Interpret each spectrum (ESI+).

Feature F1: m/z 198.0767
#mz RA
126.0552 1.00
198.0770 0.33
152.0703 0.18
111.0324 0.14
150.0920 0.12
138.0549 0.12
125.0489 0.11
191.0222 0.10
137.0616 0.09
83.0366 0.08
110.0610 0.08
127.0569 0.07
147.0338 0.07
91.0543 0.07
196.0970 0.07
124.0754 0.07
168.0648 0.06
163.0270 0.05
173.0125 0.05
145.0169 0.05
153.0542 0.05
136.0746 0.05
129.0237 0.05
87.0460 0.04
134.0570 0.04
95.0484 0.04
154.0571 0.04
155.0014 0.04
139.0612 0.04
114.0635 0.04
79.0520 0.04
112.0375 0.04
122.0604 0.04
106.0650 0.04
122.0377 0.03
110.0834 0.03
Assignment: Fragment formulas: 152.0703 C8H10NO2+, 138.0549 C7H8NO2+, 137.0616 C8H9O2+, 126.0552 C6H8NO2+, 110.0610 C6H8NO+, 91.0543 C7H7+. Tentative composition C9H12NO4+. It comes off at 0.5 min.

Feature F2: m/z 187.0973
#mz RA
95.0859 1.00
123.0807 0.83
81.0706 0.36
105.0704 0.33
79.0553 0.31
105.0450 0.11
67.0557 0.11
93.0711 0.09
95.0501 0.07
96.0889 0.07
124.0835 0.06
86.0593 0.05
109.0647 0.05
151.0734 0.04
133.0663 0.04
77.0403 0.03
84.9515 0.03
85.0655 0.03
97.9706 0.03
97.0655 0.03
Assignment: Ion C9H15O4+, likely [M+H]+ of C9H14O4; structure open. It comes off at 2.6 min.

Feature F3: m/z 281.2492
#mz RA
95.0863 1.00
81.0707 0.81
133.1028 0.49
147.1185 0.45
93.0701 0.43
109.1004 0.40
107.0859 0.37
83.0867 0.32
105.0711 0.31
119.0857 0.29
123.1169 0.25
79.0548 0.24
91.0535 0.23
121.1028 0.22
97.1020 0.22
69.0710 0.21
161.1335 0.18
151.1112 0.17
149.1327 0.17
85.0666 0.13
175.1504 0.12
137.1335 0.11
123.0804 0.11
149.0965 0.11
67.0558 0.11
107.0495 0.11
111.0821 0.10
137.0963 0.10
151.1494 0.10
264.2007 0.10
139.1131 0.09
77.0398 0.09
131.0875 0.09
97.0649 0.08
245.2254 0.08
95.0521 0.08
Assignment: Fragments: 95.0863 C7H11+, 81.0707 C6H9+. The ion is C18H33O2+. Class: Fatty Acyls. It comes off at 6.1 min.

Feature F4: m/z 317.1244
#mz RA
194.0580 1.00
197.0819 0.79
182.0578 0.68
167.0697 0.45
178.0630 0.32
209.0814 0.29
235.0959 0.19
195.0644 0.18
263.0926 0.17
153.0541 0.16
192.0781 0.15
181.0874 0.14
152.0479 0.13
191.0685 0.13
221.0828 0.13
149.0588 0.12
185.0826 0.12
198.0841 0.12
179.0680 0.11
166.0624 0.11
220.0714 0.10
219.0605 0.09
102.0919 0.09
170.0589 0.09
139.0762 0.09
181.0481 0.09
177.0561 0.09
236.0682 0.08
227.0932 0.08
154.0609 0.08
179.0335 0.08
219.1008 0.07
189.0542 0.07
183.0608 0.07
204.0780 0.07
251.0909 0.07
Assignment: Ion C14H21O8+, likely [M+H]+ of C14H20O8; structure open. It comes off at 2.5 min.

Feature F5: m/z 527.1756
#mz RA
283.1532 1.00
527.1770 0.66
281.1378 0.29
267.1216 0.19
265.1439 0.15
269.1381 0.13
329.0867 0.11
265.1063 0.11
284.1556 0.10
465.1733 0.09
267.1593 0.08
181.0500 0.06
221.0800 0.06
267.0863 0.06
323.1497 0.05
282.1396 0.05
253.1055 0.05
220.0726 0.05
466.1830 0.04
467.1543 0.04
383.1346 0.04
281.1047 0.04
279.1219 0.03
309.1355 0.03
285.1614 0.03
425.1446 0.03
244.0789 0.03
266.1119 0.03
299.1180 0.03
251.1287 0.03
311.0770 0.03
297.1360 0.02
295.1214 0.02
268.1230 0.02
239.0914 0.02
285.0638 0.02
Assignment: Fragment formulas: 283.1532 C13H24NaO5+, 281.1378 C13H22NaO5+, 267.1216 C12H20NaO5+, 265.1063 C12H18NaO5+. Ion C22H32NaO13+, likely [M+Na]+ of C22H32O13; structure open. It comes off at 2.8 min.
Ranked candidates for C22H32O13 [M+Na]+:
  COc1cc(CC(O)CO)ccc1OC1OC(COC(=O)CC(C)(O)CC(=O)O)C(O)C(O)C1O (in silico): 16%
  other: 84%

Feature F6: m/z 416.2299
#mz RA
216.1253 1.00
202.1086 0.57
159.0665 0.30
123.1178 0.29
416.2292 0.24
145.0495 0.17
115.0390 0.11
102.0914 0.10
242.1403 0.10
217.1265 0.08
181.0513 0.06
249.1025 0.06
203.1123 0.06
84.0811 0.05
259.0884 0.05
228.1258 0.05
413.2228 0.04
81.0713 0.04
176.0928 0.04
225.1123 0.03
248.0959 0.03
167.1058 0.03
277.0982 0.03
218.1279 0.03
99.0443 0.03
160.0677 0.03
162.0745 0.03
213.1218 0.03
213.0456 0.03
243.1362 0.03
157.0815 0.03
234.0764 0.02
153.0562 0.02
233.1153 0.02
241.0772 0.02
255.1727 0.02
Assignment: Peaks explained: 216.1253 C10H18NO4+, 202.1086 C9H16NO4+, 159.0665 C7H11O4+, 145.0495 C6H9O4+, 123.1178 C9H15+, 115.0390 C5H7O3+. Ion C20H34NO8+, likely [M+H]+ of C20H33NO8; structure open. It comes off at 2.9 min.
Ranked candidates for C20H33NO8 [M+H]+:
  COC(=O)CCC(=O)OCCN1C(C)(C)CC(OC(=O)CCC(=O)O)CC1(C)C (in silico): 17%
  other: 83%

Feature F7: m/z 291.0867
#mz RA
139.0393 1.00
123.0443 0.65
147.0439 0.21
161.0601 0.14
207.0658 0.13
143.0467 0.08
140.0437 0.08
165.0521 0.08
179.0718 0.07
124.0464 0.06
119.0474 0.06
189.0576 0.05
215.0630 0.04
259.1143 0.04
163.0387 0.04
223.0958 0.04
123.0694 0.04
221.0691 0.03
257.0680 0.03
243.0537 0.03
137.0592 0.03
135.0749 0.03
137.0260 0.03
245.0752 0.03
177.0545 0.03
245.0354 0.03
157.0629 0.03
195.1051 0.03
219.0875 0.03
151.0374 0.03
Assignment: Level 2: epicatechin | C15H14O6 | [M+H]+ | C1c2c(O)cc(O)cc2OC(c2ccc(O)c(O)c2)C1O Could also be 3`,4,4`,5,7-Pentahydroxyflavan (Oc1cc(O)c2c(c1)OC(c1ccc(O)c(O)c1)CC2O). Class: Phenylpropanoids and polyketides / Flavonoids. It comes off at 1.5 min.

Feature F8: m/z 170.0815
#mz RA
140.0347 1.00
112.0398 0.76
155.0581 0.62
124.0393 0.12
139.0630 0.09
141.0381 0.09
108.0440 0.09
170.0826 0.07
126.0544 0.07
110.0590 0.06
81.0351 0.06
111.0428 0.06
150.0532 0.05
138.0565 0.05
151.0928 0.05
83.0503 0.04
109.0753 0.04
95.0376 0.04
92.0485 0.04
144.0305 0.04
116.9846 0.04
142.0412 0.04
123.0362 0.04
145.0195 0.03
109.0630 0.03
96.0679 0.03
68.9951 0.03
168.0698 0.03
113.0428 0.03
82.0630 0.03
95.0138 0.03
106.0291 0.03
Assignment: Assigned ions: 140.0347 C6H6NO3+, 124.0393 C6H6NO2+, 112.0398 C5H6NO2+, 108.0440 C6H6NO+. Ion C8H12NO3+, likely [M+H]+ of C8H11NO3; structure open. Class: Phenols. It comes off at 0.4 min.
Ranked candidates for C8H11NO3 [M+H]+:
  4-amino-2,5-dimethoxyphenol, COc1cc(O)c(OC)cc1N: 6%
  5-amino-2,4-dimethoxyphenol, COc1cc(OC)c(O)cc1N: 4%
  other: 90%

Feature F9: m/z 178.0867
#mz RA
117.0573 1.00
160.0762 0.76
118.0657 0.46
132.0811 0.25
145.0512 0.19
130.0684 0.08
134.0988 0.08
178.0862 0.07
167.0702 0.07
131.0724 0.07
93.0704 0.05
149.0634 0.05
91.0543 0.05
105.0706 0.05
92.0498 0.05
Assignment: Assigned ions: 160.0762 C10H10NO+, 132.0811 C9H10N+, 118.0657 C8H8N+. Ion C10H12NO2+, likely [M+H]+ of C10H11NO2; structure open. It comes off at 2.0 min.
Ranked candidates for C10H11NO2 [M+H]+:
  3-[2-(methylamino)phenyl]prop-2-enoic acid, CNc1ccccc1C=CC(=O)O: 33%
  other: 67%

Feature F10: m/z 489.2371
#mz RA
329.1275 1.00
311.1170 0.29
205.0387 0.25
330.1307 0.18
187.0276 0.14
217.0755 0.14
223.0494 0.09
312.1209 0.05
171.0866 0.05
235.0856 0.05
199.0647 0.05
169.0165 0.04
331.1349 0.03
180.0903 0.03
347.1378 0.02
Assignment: Unknown. It comes off at 1.0 min.

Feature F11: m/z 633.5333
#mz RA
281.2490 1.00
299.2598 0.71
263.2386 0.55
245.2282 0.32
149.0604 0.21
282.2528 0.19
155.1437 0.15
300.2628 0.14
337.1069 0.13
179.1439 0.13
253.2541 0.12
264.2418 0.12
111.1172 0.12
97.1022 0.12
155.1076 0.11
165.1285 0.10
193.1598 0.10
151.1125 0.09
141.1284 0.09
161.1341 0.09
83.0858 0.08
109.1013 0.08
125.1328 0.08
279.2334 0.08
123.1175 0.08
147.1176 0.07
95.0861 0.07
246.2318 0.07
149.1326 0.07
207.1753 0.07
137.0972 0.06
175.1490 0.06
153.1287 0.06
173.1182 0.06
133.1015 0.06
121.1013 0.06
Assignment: Main product ions: 299.2598 C18H35O3+, 281.2490 C18H33O2+, 263.2386 C18H31O+. The ion is C36H73O8+. Class: Fatty Acyls. It comes off at 6.0 min.

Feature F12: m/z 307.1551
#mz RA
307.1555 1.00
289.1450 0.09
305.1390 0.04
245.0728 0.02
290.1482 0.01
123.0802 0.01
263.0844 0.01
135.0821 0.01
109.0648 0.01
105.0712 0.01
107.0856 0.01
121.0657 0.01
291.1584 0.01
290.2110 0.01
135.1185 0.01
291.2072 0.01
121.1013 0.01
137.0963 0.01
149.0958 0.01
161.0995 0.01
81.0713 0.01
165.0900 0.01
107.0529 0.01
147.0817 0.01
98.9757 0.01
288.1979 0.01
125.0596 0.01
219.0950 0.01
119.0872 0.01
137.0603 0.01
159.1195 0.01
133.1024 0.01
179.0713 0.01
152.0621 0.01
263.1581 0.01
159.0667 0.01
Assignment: Fragment formulas: 289.1450 C17H21O4+, 135.0821 C9H11O+, 123.0802 C8H11O+, 109.0648 C7H9O+, 107.0856 C8H11+, 105.0712 C8H9+. Tentative composition C17H23O5+. It comes off at 3.6 min.
Ranked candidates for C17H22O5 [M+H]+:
  Tenulin, CC1CC2OC(=O)C3(C)C2C(OC3(C)O)C2(C)C(=O)C=CC12: 22%
  CC12CCC3OCC(=O)C=CC3OC1CC1OCC=CC1O2: 3%
  other: 75%

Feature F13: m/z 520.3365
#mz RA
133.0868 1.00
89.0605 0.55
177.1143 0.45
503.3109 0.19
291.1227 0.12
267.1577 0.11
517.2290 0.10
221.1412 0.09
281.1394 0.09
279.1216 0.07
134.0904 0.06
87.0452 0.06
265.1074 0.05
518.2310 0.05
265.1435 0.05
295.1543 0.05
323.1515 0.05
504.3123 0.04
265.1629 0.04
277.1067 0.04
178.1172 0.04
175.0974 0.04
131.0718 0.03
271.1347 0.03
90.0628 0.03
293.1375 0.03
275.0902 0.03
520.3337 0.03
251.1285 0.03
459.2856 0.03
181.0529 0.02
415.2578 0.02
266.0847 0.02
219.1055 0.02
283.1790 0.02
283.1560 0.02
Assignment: The precursor loses H3N (ammonia) to 503.3109. Tentative: undecaethylene glycol (C22H46O12, [M+NH4]+), OCCOCCOCCOCCOCCOCCOCCOCCOCCOCCOCCO, or a close isomer. Belongs to Organooxygen compounds. It comes off at 3.2 min.

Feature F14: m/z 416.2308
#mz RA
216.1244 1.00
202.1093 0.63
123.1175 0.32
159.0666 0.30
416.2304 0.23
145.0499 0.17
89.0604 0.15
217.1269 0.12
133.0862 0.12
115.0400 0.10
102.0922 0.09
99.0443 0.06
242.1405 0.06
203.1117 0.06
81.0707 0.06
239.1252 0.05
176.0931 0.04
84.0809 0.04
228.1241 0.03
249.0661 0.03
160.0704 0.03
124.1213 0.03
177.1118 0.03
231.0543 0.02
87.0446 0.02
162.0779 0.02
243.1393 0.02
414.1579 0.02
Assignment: Assigned ions: 216.1244 C10H18NO4+, 202.1093 C9H16NO4+, 159.0666 C7H11O4+, 145.0499 C6H9O4+, 123.1175 C9H15+, 89.0604 C4H9O2+. Ion C20H34NO8+, likely [M+H]+ of C20H33NO8; structure open. It comes off at 3.0 min.

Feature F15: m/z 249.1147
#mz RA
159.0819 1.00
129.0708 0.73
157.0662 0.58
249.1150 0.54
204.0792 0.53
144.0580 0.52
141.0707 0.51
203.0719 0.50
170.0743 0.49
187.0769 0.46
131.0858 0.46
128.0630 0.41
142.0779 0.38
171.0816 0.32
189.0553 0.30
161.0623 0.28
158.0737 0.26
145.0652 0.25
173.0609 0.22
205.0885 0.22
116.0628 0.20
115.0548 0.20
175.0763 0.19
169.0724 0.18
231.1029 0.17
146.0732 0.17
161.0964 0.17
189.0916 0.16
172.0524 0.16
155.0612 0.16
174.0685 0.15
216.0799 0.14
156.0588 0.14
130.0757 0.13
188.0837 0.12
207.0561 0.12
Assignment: Fragments: 203.0719 C12H11O3+, 187.0769 C12H11O2+, 159.0819 C11H11O+, 157.0662 C11H9O+, 141.0707 C11H9+, 129.0708 C10H9+. The ion is C14H17O4+. It comes off at 3.1 min.

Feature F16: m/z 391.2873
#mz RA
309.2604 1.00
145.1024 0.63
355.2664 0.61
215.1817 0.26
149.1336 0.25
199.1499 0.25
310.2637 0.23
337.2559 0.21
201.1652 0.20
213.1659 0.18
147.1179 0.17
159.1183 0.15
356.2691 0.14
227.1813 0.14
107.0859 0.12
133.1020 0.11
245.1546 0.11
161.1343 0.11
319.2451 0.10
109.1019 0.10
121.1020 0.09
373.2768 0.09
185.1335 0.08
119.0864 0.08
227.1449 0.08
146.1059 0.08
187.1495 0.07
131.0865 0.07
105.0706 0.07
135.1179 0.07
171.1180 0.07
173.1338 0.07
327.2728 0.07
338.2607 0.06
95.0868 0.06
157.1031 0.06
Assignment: Losses: H4O2 (two waters) to 355.2664. [M+H]+, C24H38O4, CC(CCC(=O)O)C1CCC2C3CCC4CC(O)CCC4(C)C3CC(=O)C12C, 12-Ketolithocholic acid [level 2] Stereochemistry is not determined. Compound class: Steroids and steroid derivatives. It comes off at 5.6 min.

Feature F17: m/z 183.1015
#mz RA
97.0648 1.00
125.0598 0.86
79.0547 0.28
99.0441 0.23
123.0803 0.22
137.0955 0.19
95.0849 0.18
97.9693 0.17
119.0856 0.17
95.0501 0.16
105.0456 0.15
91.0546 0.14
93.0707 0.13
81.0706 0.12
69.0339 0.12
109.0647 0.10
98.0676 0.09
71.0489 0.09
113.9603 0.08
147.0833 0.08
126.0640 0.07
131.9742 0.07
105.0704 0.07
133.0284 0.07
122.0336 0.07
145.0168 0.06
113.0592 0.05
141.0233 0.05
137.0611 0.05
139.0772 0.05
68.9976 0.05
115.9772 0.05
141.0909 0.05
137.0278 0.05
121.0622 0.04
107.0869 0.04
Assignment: Fragments: 125.0598 C7H9O2+, 97.0648 C6H9O+. The ion is C10H15O3+. It comes off at 1.5 min.

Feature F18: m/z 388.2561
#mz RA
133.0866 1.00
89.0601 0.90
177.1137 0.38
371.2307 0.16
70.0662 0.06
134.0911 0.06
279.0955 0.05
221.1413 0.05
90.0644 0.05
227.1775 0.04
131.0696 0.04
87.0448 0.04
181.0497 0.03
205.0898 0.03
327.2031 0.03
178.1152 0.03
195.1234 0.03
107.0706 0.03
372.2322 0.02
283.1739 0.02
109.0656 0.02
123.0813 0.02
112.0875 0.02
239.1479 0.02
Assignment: Fragments: 371.2307 C16H35O9+, 177.1137 C8H17O4+, 133.0866 C6H13O3+, 89.0601 C4H9O2+. [M+NH4]+ of C16H34O9: Octaethylene glycol, OCCOCCOCCOCCOCCOCCOCCOCCO. Class: Organooxygen compounds. It comes off at 2.8 min.
Ranked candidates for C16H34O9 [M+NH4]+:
  Octaethylene glycol, OCCOCCOCCOCCOCCOCCOCCOCCO: 91%
  other: 9%

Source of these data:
Organism listed for the study: Mus musculus
MS platform: impact
Preparation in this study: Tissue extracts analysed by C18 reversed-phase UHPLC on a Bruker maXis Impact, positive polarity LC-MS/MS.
This injection: method: C18 RP-UHPLC positive maXis Impact
